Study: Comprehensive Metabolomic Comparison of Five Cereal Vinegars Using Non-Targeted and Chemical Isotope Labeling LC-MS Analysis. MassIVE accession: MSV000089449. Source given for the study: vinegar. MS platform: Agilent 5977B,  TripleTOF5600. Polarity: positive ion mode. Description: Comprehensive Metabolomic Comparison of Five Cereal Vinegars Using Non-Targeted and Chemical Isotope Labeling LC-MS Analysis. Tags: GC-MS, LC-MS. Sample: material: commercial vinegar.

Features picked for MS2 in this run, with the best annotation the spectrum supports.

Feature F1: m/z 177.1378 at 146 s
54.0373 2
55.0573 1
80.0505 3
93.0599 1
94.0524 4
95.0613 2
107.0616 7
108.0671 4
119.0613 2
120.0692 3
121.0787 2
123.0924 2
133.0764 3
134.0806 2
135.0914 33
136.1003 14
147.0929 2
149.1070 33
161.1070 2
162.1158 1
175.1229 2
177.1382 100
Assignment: Ion C11H17N2+, likely [M+H]+ of C11H16N2; structure open.
Possible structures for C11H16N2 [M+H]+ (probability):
0.11 1,2,3,4,6,7,8,9-octahydropyrido[1,2-a]benzimidazole, C1CCc2c(nc3n2CCCC3)C1
0.89 something else
Assigned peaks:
80.0505: C5H6N+ (C6H11N lost)
94.0524: C5H6N2+•
95.0613: C5H7N2+ (C6H10 lost)
108.0671: C6H8N2+•
119.0613: C7H7N2+ (C4H10 lost)
123.0924: C7H11N2+ (C4H6 lost)
133.0764: C8H9N2+ (C3H8 lost)
135.0914: C8H11N2+ (C3H6 lost)
136.1003: C8H12N2+•
147.0929: C9H11N2+ (C2H6 lost)
149.1070: C9H13N2+ (C2H4 lost)
161.1070: C10H13N2+ (CH4 lost)
177.1382: precursor

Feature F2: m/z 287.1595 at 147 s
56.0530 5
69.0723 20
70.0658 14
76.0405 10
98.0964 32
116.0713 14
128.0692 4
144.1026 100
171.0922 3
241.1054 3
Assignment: Ion C13H23N2O5+, likely [M+H]+ of C13H22N2O5; structure open. Class: Carboxylic acids and derivatives.
Possible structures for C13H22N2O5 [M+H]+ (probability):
0.12 CCC(C)C(NCC(=O)O)C(=O)N1CCCC1C(=O)O (in silico)
0.88 something else
Assigned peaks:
70.0658: C4H8N+
76.0405: C2H6NO2+
98.0964: C6H12N+
116.0713: C5H10NO2+
144.1026: C7H14NO2+

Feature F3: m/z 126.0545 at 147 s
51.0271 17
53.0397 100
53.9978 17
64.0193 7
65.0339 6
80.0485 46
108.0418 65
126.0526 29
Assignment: Ion C6H8NO2+, likely [M+H]+ of C6H7NO2; structure open.
Possible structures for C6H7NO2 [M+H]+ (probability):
0.06 4-Aminocatechol, Nc1ccc(O)c(O)c1
0.04 3-aminobenzene-1,2-diol, Nc1cccc(O)c1O
0.90 something else
Assigned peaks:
53.0397: C4H5+ (C2H3NO2 lost)
53.9978: C2NO+ (C4H8O lost)
64.0193: C4H2N+ (C2H6O2 lost)
80.0485: C5H6N+ (CH2O2 lost)

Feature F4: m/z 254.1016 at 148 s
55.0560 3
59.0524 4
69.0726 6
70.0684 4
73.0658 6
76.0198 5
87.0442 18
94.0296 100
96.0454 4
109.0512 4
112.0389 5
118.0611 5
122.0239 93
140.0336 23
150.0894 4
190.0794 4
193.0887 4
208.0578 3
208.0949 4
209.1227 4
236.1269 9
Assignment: Ion C12H16NO5+, likely [M+H]+ of C12H15NO5; structure open.
Assigned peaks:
73.0658: C4H9O+
87.0442: C4H7O2+
94.0296: C5H4NO+
96.0454: C5H6NO+
112.0389: C5H6NO2+
122.0239: C6H4NO2+
140.0336: C6H6NO3+

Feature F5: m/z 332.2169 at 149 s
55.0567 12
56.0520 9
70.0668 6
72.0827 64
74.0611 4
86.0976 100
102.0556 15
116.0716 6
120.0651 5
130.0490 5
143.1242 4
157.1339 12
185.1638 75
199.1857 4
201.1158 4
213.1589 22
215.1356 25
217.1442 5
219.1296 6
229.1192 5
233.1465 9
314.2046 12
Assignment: Ion C15H30N3O5+, likely [M+H]+ of C15H29N3O5; structure open.
Possible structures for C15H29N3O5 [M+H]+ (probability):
0.09 Leu-Val-Thr, CC(C)CC(N)C(=O)NC(C(=O)NC(C(=O)O)C(C)O)C(C)C
0.03 Ile-Val-Thr, CCC(C)C(N)C(=O)NC(C(=O)NC(C(=O)O)C(C)O)C(C)C
0.88 something else
Assigned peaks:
74.0611: C3H8NO+
86.0976: C5H12N+
102.0556: C4H8NO2+
116.0716: C5H10NO2+
120.0651: C4H10NO3+
130.0490: C5H8NO3+
157.1339: C8H17N2O+
185.1638: C10H21N2O+
213.1589: C11H21N2O2+
217.1442: C11H21O4+
229.1192: C10H17N2O4+

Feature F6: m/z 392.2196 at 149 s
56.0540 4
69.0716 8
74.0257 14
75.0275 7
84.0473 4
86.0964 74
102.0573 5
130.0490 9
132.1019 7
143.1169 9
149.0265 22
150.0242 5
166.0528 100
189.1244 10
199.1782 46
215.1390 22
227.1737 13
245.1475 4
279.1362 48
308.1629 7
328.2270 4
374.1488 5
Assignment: Ion C17H34N3O5S+, likely [M+H]+ of C17H33N3O5S; structure open. Class: Polypeptides.
Assigned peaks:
75.0275: C3H7S+
86.0964: C5H12N+
130.0490: C5H8NO3+
132.1019: C6H14NO2+
143.1169: C7H15N2O+
149.0265: C5H9O3S+
166.0528: C5H12NO3S+
189.1244: C8H17N2O3+
215.1390: C10H19N2O3+
279.1362: C11H23N2O4S+
308.1629: C12H26N3O4S+ (C5H8O lost)

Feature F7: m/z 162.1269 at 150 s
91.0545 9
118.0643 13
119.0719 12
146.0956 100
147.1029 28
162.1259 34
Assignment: Ion C11H16N+, likely [M+H]+ of C11H15N; structure open.
Assigned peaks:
91.0545: C7H7+ (C4H9N lost)
118.0643: C8H8N+ (C3H8 lost)
119.0719: C8H9N+•
146.0956: C10H12N+ (CH4 lost)

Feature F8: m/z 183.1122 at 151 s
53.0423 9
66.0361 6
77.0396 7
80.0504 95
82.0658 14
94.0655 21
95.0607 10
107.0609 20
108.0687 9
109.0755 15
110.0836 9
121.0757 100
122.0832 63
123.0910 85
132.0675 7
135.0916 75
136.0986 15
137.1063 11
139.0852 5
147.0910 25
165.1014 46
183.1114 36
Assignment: Ion formula C9H15N2O2+; adduct and structure open. Class: Diazines.
Assigned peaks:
77.0396: C6H5+
80.0504: C5H6N+
82.0658: C5H8N+
94.0655: C6H8N+ (C3H7NO2 lost)
95.0607: C5H7N2+ (C4H8O2 lost)
107.0609: C6H7N2+ (C3H8O2 lost)
109.0755: C6H9N2+ (C3H6O2 lost)
121.0757: C7H9N2+ (C2H6O2 lost)
122.0832: C7H10N2+•
123.0910: C7H11N2+ (C2H4O2 lost)
135.0916: C8H11N2+ (CH4O2 lost)
136.0986: C8H12N2+•
137.1063: C8H13N2+ (CH2O2 lost)
147.0910: C9H11N2+ (2 H2O lost)
165.1014: C9H13N2O+ (H2O lost)
183.1114: precursor

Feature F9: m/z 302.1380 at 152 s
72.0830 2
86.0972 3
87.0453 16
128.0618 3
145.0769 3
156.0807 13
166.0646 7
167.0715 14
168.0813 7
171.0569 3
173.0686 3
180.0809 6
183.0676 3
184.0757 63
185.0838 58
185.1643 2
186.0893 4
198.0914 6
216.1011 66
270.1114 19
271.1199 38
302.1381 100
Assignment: Formula only (level 4): C17H19NO4, [M+H]+.
Assigned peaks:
156.0807: C11H10N+
166.0646: C12H8N+
167.0715: C9H11O3+
168.0813: C12H10N+
180.0809: C13H10N+
184.0757: C12H10NO+
185.0838: C12H11NO+•
198.0914: C13H12NO+
216.1011: C13H14NO2+ (C4H6O2 lost)
270.1114: C16H16NO3+ (CH4O lost)
271.1199: C16H17NO3+•
302.1381: precursor

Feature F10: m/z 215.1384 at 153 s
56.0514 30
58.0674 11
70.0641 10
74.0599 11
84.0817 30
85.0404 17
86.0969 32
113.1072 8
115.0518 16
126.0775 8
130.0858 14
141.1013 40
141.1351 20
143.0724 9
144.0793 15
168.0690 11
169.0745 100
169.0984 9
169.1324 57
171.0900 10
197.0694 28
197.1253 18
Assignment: Ion C10H19N2O3+, likely [M+H]+ of C10H18N2O3; structure open.
Assigned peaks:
70.0641: C4H8N+
74.0599: C3H8NO+
84.0817: C5H10N+
85.0404: C3H5N2O+
86.0969: C5H12N+
113.1072: C6H13N2+
130.0858: C6H12NO2+ (C4H7NO lost)
141.1013: C7H13N2O+ (C3H6O2 lost)
169.0745: C8H11NO3+•
169.0984: C8H13N2O2+ (C2H6O lost)
169.1324: C9H17N2O+ (CH2O2 lost)

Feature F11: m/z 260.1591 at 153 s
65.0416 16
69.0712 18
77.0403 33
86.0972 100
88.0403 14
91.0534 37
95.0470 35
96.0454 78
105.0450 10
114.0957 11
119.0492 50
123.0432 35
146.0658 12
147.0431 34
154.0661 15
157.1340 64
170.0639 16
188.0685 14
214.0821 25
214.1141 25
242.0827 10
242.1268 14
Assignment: Ion C11H22N3O4+, likely [M+H]+ of C11H21N3O4; structure open.
Assigned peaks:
86.0972: C5H12N+
88.0403: C3H6NO2+
91.0534: C7H7+
95.0470: C4H5N3+•
96.0454: C5H6NO+
105.0450: C6H5N2+
119.0492: C8H7O+
123.0432: C7H7O2+
157.1340: C8H17N2O+
242.1268: C11H18N2O4+•

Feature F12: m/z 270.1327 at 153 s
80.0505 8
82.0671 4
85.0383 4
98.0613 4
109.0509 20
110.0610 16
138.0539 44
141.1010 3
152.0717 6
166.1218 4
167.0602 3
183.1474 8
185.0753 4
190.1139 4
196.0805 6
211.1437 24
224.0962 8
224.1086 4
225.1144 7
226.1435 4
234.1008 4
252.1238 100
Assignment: Ion formula C13H20NO5+; adduct and structure open. This ion alone may not settle the call.
Assigned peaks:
80.0505: C5H6N+
110.0610: C6H8NO+
138.0539: C7H8NO2+
152.0717: C8H10NO2+
166.1218: C10H16NO+
252.1238: C13H18NO4+ (H2O lost)

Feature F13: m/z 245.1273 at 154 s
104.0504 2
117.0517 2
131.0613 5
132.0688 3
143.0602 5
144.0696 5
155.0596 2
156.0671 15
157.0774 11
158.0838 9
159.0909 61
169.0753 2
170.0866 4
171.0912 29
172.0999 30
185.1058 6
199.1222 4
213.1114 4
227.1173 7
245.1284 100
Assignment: Ion formula C14H17N2O2+; adduct and structure open.
Assigned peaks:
131.0613: C8H7N2+
143.0602: C9H7N2+
158.0838: C10H10N2+•
159.0909: C10H11N2+ (C4H6O2 lost)
171.0912: C11H11N2+ (C3H6O2 lost)
172.0999: C11H12N2+•
199.1222: C13H15N2+ (CH2O2 lost)
227.1173: C14H15N2O+ (H2O lost)
245.1284: precursor

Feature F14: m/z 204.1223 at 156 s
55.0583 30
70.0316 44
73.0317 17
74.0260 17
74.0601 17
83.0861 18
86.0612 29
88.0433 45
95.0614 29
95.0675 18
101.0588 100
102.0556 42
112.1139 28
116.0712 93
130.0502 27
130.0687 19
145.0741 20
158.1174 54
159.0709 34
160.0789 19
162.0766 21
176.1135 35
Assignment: Ion formula C9H18NO4+; adduct and structure open. Class: Carboxylic acids and derivatives.
Assigned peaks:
74.0601: C3H8NO+
83.0861: C6H11+
86.0612: C4H8NO+
101.0588: C5H9O2+
102.0556: C4H8NO2+
116.0712: C5H10NO2+ (C4H8O2 lost)
130.0502: C5H8NO3+ (C4H10O lost)
158.1174: C8H16NO2+ (CH2O2 lost)
162.0766: C6H12NO4+ (C3H6 lost)

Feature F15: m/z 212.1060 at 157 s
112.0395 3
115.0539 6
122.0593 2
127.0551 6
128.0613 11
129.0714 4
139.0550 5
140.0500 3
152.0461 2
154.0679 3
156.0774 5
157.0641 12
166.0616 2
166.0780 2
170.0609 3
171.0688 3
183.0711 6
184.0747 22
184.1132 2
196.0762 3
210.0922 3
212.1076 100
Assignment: Formula only (level 4): C14H13NO, [M+H]+.
Assigned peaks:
115.0539: C9H7+ (C5H7NO lost)
122.0593: C7H8NO+ (C7H6 lost)
127.0551: C10H7+ (C4H7NO lost)
128.0613: C10H8+•
139.0550: C11H7+ (C3H7NO lost)
140.0500: C10H6N+ (C4H8O lost)
157.0641: C11H9O+ (C3H5N lost)
166.0780: C13H10+•
170.0609: C11H8NO+ (C3H6 lost)
171.0688: C11H9NO+•
184.0747: C12H10NO+ (C2H4 lost)
184.1132: C13H14N+ (CO lost)
196.0762: C13H10NO+ (CH4 lost)
212.1076: precursor

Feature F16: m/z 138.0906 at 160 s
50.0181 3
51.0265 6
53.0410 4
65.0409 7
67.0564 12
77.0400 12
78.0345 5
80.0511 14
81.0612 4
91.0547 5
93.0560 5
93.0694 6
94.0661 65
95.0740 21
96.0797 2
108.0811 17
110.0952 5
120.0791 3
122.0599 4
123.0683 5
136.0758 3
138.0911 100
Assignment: Ion C8H12NO+, likely [M+H]+ of C8H11NO; structure open.
Assigned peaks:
78.0345: C5H4N+ (C3H8O lost)
91.0547: C7H7+ (CH5NO lost)
93.0694: C7H9+ (CH3NO lost)
94.0661: C6H8N+ (C2H4O lost)
108.0811: C7H10N+ (CH2O lost)
122.0599: C7H8NO+ (CH4 lost)
138.0911: precursor

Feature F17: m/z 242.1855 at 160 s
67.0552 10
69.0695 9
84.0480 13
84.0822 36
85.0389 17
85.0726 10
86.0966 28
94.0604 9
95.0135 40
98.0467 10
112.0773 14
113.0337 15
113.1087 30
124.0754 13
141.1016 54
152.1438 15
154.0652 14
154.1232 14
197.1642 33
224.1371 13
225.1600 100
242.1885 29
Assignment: Ion formula probably C12H24N3O2+.
Assigned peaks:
67.0552: C5H7+
69.0695: C5H9+
85.0389: C3H5N2O+
86.0966: C5H12N+
95.0135: C5H3O2+
113.0337: C4H5N2O2+
124.0754: C7H10NO+
141.1016: C7H13N2O+
152.1438: C10H18N+ (C2H6N2O2 lost)
154.1232: C9H16NO+ (C3H8N2O lost)
197.1642: C11H21N2O+ (CH3NO lost)
225.1600: C12H21N2O2+ (NH3 lost)
242.1885: precursor

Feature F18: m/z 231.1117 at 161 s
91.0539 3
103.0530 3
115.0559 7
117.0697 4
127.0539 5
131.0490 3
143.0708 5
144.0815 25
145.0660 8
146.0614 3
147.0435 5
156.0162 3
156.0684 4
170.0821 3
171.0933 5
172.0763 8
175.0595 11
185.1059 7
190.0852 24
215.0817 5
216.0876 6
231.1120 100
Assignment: Ion formula C13H15N2O2+; adduct and structure open.
Assigned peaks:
91.0539: C7H7+
117.0697: C9H9+
127.0539: C10H7+
131.0490: C9H7O+
144.0815: C10H10N+ (C3H5NO2 lost)
145.0660: C10H9O+ (C3H6N2O lost)
147.0435: C9H7O2+ (C4H8N2 lost)
156.0684: C10H8N2+•
172.0763: C11H10NO+ (C2H5NO lost)
190.0852: C11H12NO2+ (C2H3N lost)
215.0817: C12H11N2O2+ (CH4 lost)
231.1120: precursor

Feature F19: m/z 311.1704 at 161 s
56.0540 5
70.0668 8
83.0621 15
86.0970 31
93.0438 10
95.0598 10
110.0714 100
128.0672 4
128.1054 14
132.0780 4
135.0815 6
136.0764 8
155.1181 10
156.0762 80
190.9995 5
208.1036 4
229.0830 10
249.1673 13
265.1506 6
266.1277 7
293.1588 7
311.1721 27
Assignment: Ion C14H23N4O4+, likely [M+H]+ of C14H22N4O4; structure open. Class: Carboxylic acids and derivatives.
Assigned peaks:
86.0970: C5H12N+
93.0438: C5H5N2+
95.0598: C5H7N2+
110.0714: C5H8N3+
135.0815: C9H11O+
136.0764: C8H10NO+
155.1181: C8H15N2O+
156.0762: C6H10N3O2+
311.1721: precursor

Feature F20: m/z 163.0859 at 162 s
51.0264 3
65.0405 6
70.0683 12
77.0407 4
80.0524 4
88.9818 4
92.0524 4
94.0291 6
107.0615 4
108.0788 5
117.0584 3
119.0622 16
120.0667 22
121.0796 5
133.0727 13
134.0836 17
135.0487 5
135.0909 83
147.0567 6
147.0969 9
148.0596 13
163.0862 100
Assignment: Ion formula C9H11N2O+; adduct and structure open. This ion alone may not settle the call.
Assigned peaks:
94.0291: C5H4NO+ (C4H7N lost)
107.0615: C6H7N2+ (C3H4O lost)
134.0836: C8H10N2+•
135.0909: C8H11N2+ (CO lost)
163.0862: precursor

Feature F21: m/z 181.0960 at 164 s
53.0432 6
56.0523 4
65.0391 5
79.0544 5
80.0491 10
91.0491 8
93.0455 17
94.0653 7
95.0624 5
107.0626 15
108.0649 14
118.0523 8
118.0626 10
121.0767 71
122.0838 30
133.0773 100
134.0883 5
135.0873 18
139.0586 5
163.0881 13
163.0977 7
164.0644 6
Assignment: Ion formula C9H13N2O2+; adduct and structure open.
Assigned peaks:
65.0391: C5H5+
79.0544: C6H7+
80.0491: C5H6N+
93.0455: C5H5N2+ (C4H8O2 lost)
94.0653: C6H8N+ (C3H5NO2 lost)
121.0767: C7H9N2+ (C2H4O2 lost)
122.0838: C7H10N2+•
133.0773: C8H9N2+ (CH4O2 lost)

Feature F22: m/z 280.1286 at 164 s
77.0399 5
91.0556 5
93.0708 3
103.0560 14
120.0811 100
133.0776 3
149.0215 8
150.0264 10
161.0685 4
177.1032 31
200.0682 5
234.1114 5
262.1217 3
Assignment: Ion C13H18N3O4+, likely [M+H]+ of C13H17N3O4; structure open.
Possible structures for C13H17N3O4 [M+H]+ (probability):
0.26 Gly-Phe-Gly, NCC(=O)NC(Cc1ccccc1)C(=O)NCC(=O)O
0.74 something else
Assigned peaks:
120.0811: C8H10N+
177.1032: C10H13N2O+

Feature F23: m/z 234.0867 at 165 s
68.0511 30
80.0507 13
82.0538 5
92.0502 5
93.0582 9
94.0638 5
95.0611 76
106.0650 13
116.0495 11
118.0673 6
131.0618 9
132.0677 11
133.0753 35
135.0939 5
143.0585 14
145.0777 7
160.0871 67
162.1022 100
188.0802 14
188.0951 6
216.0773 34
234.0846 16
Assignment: Ion C11H12N3O3+, likely [M+H]+ of C11H11N3O3; structure open.
Assigned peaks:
80.0507: C5H6N+
92.0502: C6H6N+
95.0611: C5H7N2+
106.0650: C7H8N+
116.0495: C8H6N+
132.0677: C8H8N2+•
133.0753: C8H9N2+
160.0871: C9H10N3+ (C2H2O3 lost)
162.1022: C9H12N3+ (C2O3 lost)
216.0773: C11H10N3O2+ (H2O lost)

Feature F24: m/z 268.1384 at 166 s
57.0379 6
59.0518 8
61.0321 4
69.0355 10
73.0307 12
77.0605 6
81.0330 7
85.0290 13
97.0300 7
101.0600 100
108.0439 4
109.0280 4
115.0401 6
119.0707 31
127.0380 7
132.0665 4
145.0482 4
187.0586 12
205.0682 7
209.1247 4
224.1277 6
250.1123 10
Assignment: Ion C10H22NO7+, likely [M+NH4]+ of C10H18O7; structure open.
Assigned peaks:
77.0605: C3H9O2+
81.0330: C5H5O+
85.0290: C4H5O2+
101.0600: C5H9O2+
115.0401: C5H7O3+
119.0707: C5H11O3+
127.0380: C6H7O3+

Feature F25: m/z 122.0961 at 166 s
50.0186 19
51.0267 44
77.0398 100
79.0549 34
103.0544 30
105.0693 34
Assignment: Ion formula C8H12N+; adduct and structure open.
Assigned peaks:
77.0398: C6H5+ (C2H7N lost)
79.0549: C6H7+ (C2H5N lost)
105.0693: C8H9+ (NH3 lost)
